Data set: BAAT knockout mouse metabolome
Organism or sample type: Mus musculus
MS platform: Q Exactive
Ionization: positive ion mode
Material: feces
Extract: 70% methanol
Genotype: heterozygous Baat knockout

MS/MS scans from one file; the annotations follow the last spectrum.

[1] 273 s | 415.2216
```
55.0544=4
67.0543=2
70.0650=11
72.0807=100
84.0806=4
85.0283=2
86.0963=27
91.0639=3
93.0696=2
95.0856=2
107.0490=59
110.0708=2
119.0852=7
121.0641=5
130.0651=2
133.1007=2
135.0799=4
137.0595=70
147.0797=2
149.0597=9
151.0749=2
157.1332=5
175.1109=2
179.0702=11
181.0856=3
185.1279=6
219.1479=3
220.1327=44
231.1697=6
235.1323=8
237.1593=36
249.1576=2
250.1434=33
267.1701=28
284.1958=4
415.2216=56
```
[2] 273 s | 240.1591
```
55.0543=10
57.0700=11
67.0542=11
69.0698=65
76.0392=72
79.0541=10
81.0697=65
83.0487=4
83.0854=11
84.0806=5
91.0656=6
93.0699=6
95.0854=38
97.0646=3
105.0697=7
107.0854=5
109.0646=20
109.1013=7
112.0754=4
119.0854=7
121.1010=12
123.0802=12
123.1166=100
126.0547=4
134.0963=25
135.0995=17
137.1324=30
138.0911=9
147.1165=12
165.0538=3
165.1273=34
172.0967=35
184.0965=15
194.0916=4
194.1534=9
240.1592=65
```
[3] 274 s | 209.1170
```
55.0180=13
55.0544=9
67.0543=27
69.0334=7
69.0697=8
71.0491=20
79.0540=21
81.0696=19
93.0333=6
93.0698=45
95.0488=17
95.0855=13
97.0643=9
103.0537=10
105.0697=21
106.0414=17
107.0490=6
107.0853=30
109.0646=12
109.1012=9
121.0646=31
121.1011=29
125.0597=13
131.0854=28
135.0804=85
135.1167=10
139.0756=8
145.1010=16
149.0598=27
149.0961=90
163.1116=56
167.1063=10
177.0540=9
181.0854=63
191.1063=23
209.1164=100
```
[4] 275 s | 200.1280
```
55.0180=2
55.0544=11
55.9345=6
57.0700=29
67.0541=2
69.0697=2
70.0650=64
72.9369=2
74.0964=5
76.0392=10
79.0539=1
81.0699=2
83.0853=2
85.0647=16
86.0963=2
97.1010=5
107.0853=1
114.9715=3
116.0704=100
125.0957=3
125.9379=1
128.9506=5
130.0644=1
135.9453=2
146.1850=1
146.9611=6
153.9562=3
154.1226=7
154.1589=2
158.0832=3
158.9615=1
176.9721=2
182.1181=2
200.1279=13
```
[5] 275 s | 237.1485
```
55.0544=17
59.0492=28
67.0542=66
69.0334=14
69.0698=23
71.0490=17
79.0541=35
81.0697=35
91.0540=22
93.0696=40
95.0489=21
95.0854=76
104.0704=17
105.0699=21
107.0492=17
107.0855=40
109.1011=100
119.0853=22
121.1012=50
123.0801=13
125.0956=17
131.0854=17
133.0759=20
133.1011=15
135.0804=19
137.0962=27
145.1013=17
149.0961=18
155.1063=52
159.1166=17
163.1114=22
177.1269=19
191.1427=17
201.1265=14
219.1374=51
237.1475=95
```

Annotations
1 (415.2216): Ion C23H31N2O5+, likely [M+H]+ of C23H30N2O5; structure open. Likely class: Phenols.
Possible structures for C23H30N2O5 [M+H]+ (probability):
COc1cc(CCC(=O)NCCCCNC(=O)CCc2ccc(O)cc2)ccc1O (in silico) (0.21)
not listed (0.79)
Peaks:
415.2216 = C23H31N2O5+ (precursor)
267.1701 = C14H23N2O3+
250.1434 = C14H20NO3+
237.1593 = C13H21N2O2+
235.1323 = C14H19O3+
231.1697 = C11H23N2O3+
220.1327 = C13H18NO2+
185.1279 = C9H17N2O2+
179.0702 = C10H11O3+
157.1332 = C8H17N2O+
149.0597 = C9H9O2+
137.0595 = C8H9O2+
121.0641 = C8H9O+
119.0852 = C9H11+
107.0490 = C7H7O+
86.0963 = C5H12N+
84.0806 = C5H10N+
72.0807 = C4H10N+
70.0650 = C4H8N+
55.0544 = C4H7+
2 (240.1591): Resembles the [M+H-H2O]+ spectrum of 3-hydroxynonanoyl glycine (CCCCCCC(O)CC(=O)NCC(=O)O, m/z 214.1438); the precursor differs by +C2H2. (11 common, 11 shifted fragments) That gives C13H22NO3+. Treat the relationship as a lead only.
Peaks:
240.1592 = C13H22NO3+ (precursor)
194.1534 = C12H20NO+ (loss of CH2O2)
165.1273 = C11H17O+ (loss of C2H5NO2)
147.1165 = C11H15+ (loss of C2H7NO3)
138.0911 = C8H12NO+
137.1324 = C10H17+
123.1166 = C9H15+
123.0802 = C8H11O+
121.1010 = C9H13+
119.0854 = C9H11+
112.0754 = C6H10NO+
109.1013 = C8H13+
109.0646 = C7H9O+
107.0854 = C8H11+
105.0697 = C8H9+
97.0646 = C6H9O+
95.0854 = C7H11+
93.0699 = C7H9+
83.0854 = C6H11+
83.0487 = C5H7O+
81.0697 = C6H9+
79.0541 = C6H7+
76.0392 = C2H6NO2+
69.0698 = C5H9+
67.0542 = C5H7+
57.0700 = C4H9+
55.0543 = C4H7+
3 (209.1170): Ion formula C12H17O3+; adduct and structure open. Confidence 1.00.
Peaks:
209.1164 = C12H17O3+ (precursor)
191.1063 = C12H15O2+ (loss of H2O)
181.0854 = C10H13O3+ (loss of C2H4)
167.1063 = C10H15O2+ (loss of C2H2O)
163.1116 = C11H15O+ (loss of CH2O2)
149.0961 = C10H13O+ (loss of C2H4O2)
149.0598 = C9H9O2+ (loss of C3H8O)
145.1010 = C11H13+ (loss of CH2O2 + H2O)
139.0756 = C8H11O2+ (loss of C4H6O)
135.1167 = C10H15+ (loss of C2H2O3)
135.0804 = C9H11O+ (loss of C3H6O2)
131.0854 = C10H11+ (loss of C2H6O3)
125.0597 = C7H9O2+ (loss of C5H8O)
121.1011 = C9H13+ (loss of C3H4O3)
121.0646 = C8H9O+ (loss of C4H8O2)
109.1012 = C8H13+
109.0646 = C7H9O+
107.0853 = C8H11+
107.0490 = C7H7O+
106.0414 = C7H6O+•
105.0697 = C8H9+
103.0537 = C8H7+
97.0643 = C6H9O+
95.0855 = C7H11+
95.0488 = C6H7O+
93.0698 = C7H9+
93.0333 = C6H5O+
81.0696 = C6H9+
79.0540 = C6H7+
71.0491 = C4H7O+
69.0697 = C5H9+
69.0334 = C4H5O+
67.0543 = C5H7+
55.0544 = C4H7+
55.0180 = C3H3O+
4 (200.1280): Ion C10H18NO3+, likely [M+H]+ of C10H17NO3; structure open. Likely class: Carboxylic acids and derivatives.
Possible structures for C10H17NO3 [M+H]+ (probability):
1-(3-methylbutanoyl)pyrrolidine-2-carboxylic acid, CC(C)CC(=O)N1CCCC1C(=O)O (0.23)
1-(2-methylbutanoyl)pyrrolidine-2-carboxylic acid, CCC(C)C(=O)N1CCCC1C(=O)O (0.05)
1-pentanoylpyrrolidine-2-carboxylic acid, CCCCC(=O)N1CCCC1C(=O)O (in silico) (0.03)
not listed (0.69)
Peaks:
200.1279 = C10H18NO3+ (precursor)
154.1226 = C9H16NO+ (loss of CH2O2)
116.0704 = C5H10NO2+ (loss of C5H8O)
97.1010 = C7H13+
85.0647 = C5H9O+
76.0392 = C2H6NO2+
74.0964 = C4H12N+
70.0650 = C4H8N+
57.0700 = C4H9+
55.0544 = C4H7+
5 (237.1485): Ion formula C14H21O3+; adduct and structure open. Confidence 1.00.
Peaks:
237.1475 = C14H21O3+ (precursor)
219.1374 = C14H19O2+ (loss of H2O)
201.1265 = C14H17O+ (loss of 2 H2O)
191.1427 = C13H19O+ (loss of CH2O2)
177.1269 = C12H17O+ (loss of C2H4O2)
163.1114 = C11H15O+ (loss of C3H6O2)
159.1166 = C12H15+ (loss of C2H6O3)
155.1063 = C9H15O2+ (loss of C5H6O)
149.0961 = C10H13O+ (loss of C4H8O2)
145.1013 = C11H13+ (loss of C3H8O3)
137.0962 = C9H13O+
135.0804 = C9H11O+
133.1011 = C10H13+
131.0854 = C10H11+
125.0956 = C8H13O+
123.0801 = C8H11O+
121.1012 = C9H13+
119.0853 = C9H11+
109.1011 = C8H13+
107.0855 = C8H11+
107.0492 = C7H7O+
105.0699 = C8H9+
95.0854 = C7H11+
95.0489 = C6H7O+
93.0696 = C7H9+
91.0540 = C7H7+
81.0697 = C6H9+
79.0541 = C6H7+
71.0490 = C4H7O+
69.0698 = C5H9+
69.0334 = C4H5O+
67.0542 = C5H7+
59.0492 = C3H7O+
55.0544 = C4H7+
